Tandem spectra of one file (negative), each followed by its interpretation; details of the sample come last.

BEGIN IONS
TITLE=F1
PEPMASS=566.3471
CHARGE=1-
224.0696 6 C7H15NO5P-
281.2490 100 C18H33O2-
506.3260 21 C25H49NO7P- loss of C2H4O2
END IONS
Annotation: Likely formula C26H52NO7P ([M+HCOO]-, ion C27H53NO9P-). Class: Glycerophospholipids. (p = 0.99). Retention 3.7 min. Collision energy 30.

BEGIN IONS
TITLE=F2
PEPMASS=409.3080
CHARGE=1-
101.0720 5 C4H9N2O-
109.0407 8 C5H5N2O-
127.0513 100 C5H7N2O2-
128.0354 13 C5H6NO3-
145.0619 100 C5H9N2O3-
280.2649 15 C18H34NO- loss of C5H7NO3
347.3071 98 C22H39N2O- loss of CH2O3
365.3176 9 C22H41N2O2- loss of CO2
391.2971 11 C23H39N2O3- loss of H2O
409.3076 76 C23H41N2O4- (precursor)
END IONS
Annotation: Composition C23H41N2O4-; not identified further. Class: Carboxylic acids and derivatives. (p = 1.00). Retention 3.8 min. Collision energy 30.

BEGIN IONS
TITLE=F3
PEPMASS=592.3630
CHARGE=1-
307.2645 100 C20H35O2-
532.3411 7 C27H51NO7P- loss of C2H4O2
END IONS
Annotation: lysophosphatidylcholine; LPC 20:2; C28H54NO7P; [M+HCOO]-. Retention 3.8 min. Collision energy 30.

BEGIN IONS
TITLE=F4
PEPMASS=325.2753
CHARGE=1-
187.8496 3
281.2844 3 C19H37O- loss of CO2
307.2635 16 C20H35O2- loss of H2O
325.2750 100 C20H37O3- (precursor)
END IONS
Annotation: Composition C20H37O3-; not identified further. (p = 0.99). Retention 3.8 min. Collision energy 30.

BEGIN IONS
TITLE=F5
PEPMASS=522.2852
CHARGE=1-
78.9588 6 O3P-
152.9958 100 C3H6O5P-
171.0064 7 C3H8O6P-
435.2512 22 C21H40O7P- loss of C3H5NO2
END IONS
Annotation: Composition C24H45NO9P-; not identified further. Class: Glycerophospholipids. (p = 1.00). Retention 3.8 min. Collision energy 30.

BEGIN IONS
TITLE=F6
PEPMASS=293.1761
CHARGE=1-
192.1155 4
220.1471 42 C14H20O2-•
221.1548 100 C14H21O2- loss of C3H4O2
236.1056 65 C13H16O4-•
END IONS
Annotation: Level 4: C17H25O4-. Retention 3.8 min. Collision energy 30.

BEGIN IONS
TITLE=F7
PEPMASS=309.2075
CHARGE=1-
96.9598 24
99.0086 23 C4H3O3-
137.0971 43 C9H13O- loss of C9H16O3
152.0842 100 C9H12O2-•
162.1042 22 C11H14O-•
171.1025 39 C9H15O3- loss of C9H14O
179.1073 30 C11H15O2- loss of C7H14O2
209.1547 79 C13H21O2- loss of C5H8O2
252.1007 19
265.1818 28 C16H25O3- loss of C2H4O
291.1969 55 C18H27O3- loss of H2O
309.2077 27 C18H29O4- (precursor)
END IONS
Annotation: Composition C18H29O4-; not identified further. (p = 1.00). Retention 3.8 min. Collision energy 30.

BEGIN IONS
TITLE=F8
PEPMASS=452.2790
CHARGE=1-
196.0380 8 C5H11NO5P-
255.2332 100 C16H31O2- loss of C5H12NO5P
END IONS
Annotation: LPE 16:0, C21H44NO7P, [M-H]-; lysophosphatidylethanolamine by its class-specific fragments. The spectrum gives chain length, not branching or attachment site. Retention 3.8 min. Collision energy 30.

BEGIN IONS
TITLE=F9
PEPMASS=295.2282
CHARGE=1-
125.9456 2
130.9834 3
141.1284 21 C9H17O- loss of C9H14O2
155.1440 7 C10H19O- loss of C8H12O2
155.8798 2
158.9786 5
171.1028 5 C9H15O3- loss of C9H16
191.8312 2
195.1389 5 C12H19O2- loss of C6H12O
223.1604 4
238.1114 4
249.2226 20 C17H29O- loss of CH2O2
277.2173 16 C18H29O2- loss of H2O
295.2281 100 C18H31O3- (precursor)
END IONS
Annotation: Composition C18H31O3-; not identified further. (p = 1.00). Retention 3.8 min. Collision energy 30.

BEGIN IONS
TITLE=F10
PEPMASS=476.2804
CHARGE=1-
196.0380 4 C5H11NO5P-
210.2005 4
279.2331 100 C18H31O2- loss of C5H12NO5P
391.2702 3
END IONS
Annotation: lysophosphatidylethanolamine; LPE 18:2; C23H44NO7P; [M-H]-. Retention 3.8 min. Collision energy 30.

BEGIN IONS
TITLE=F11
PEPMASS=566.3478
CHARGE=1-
224.0695 5 C7H15NO5P-
281.2489 100 C18H33O2-
506.3257 17 C25H49NO7P- loss of C2H4O2
END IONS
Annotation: Likely formula C26H52NO7P ([M+HCOO]-, ion C27H53NO9P-). Class: Glycerophospholipids. (p = 0.99). Retention 3.9 min. Collision energy 30.

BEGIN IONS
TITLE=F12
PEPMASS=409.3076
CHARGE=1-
101.0721 4 C4H9N2O-
109.0407 7 C5H5N2O-
127.0513 97 C5H7N2O2-
128.0353 13 C5H6NO3-
145.0618 100 C5H9N2O3-
280.2648 16 C18H34NO- loss of C5H7NO3
347.3071 96 C22H39N2O- loss of CH2O3
365.3175 10 C22H41N2O2- loss of CO2
391.2968 12 C23H39N2O3- loss of H2O
409.3076 75 C23H41N2O4- (precursor)
END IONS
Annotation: Composition C23H41N2O4-; not identified further. Class: Carboxylic acids and derivatives. (p = 1.00). Retention 3.9 min. Collision energy 30.

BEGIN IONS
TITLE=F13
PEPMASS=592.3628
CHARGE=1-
269.2125 5 C16H29O3-
307.2645 100 C20H35O2-
532.3423 5 C27H51NO7P- loss of C2H4O2
END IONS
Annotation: Level 3: LPC 20:2 | C28H54NO7P | [M+HCOO]-. Retention 3.9 min. Collision energy 30.

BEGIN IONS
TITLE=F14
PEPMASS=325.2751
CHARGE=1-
101.8838 3
176.9621 3
209.1183 4
307.2648 12 C20H35O2- loss of H2O
325.2752 100 C20H37O3- (precursor)
END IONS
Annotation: Composition C20H37O3-; not identified further. (p = 0.97). Retention 3.9 min. Collision energy 30.
Ranked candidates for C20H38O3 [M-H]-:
  16-(3-ethyloxiran-2-yl)hexadecanoic acid, CCC1OC1CCCCCCCCCCCCCCCC(=O)O (0.08)
  15-oxoicosanoic acid, CCCCCC(=O)CCCCCCCCCCCCCC(=O)O (0.06)
  not listed (0.86)

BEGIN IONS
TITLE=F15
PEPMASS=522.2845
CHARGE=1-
78.9588 5 O3P-
152.9958 100 C3H6O5P-
171.0063 5 C3H8O6P-
435.2524 20 C21H40O7P- loss of C3H5NO2
END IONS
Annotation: Composition C24H45NO9P-; not identified further. Class: Glycerophospholipids. (p = 1.00). Retention 3.9 min. Collision energy 30.

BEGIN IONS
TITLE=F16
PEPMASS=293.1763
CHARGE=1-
192.1159 4
220.1471 43 C14H20O2-•
221.1549 100 C14H21O2- loss of C3H4O2
236.1056 62 C13H16O4-•
END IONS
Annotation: Level 4: C17H25O4-. Retention 3.9 min. Collision energy 30.

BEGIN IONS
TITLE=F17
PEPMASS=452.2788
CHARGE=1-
196.0381 9 C5H11NO5P-
255.2332 100 C16H31O2- loss of C5H12NO5P
END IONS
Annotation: [M-H]- of LPE 16:0, C21H44NO7P (rule-based lipid annotation). Retention 4.0 min. Collision energy 30.

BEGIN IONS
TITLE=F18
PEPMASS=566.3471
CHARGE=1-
224.0694 5 C7H15NO5P-
281.2489 100 C18H33O2-
506.3256 15 C25H49NO7P- loss of C2H4O2
END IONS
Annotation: Likely formula C26H52NO7P ([M+HCOO]-, ion C27H53NO9P-). Class: Glycerophospholipids. (p = 0.99). Retention 4.0 min. Collision energy 30.

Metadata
Sample origin: Helicoverpa armigera
Acquired on: Thermo Fusion Tribrid Orbitrap
Preparation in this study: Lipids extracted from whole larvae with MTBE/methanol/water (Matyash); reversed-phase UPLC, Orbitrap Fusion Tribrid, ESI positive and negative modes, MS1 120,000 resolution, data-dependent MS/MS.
Run details: method: negative mode; time: mid response (12-24 h); treatment: artificial diet with rCanPI-7 protease inhibitor; medium: artificial diet; material: whole larvae
Study: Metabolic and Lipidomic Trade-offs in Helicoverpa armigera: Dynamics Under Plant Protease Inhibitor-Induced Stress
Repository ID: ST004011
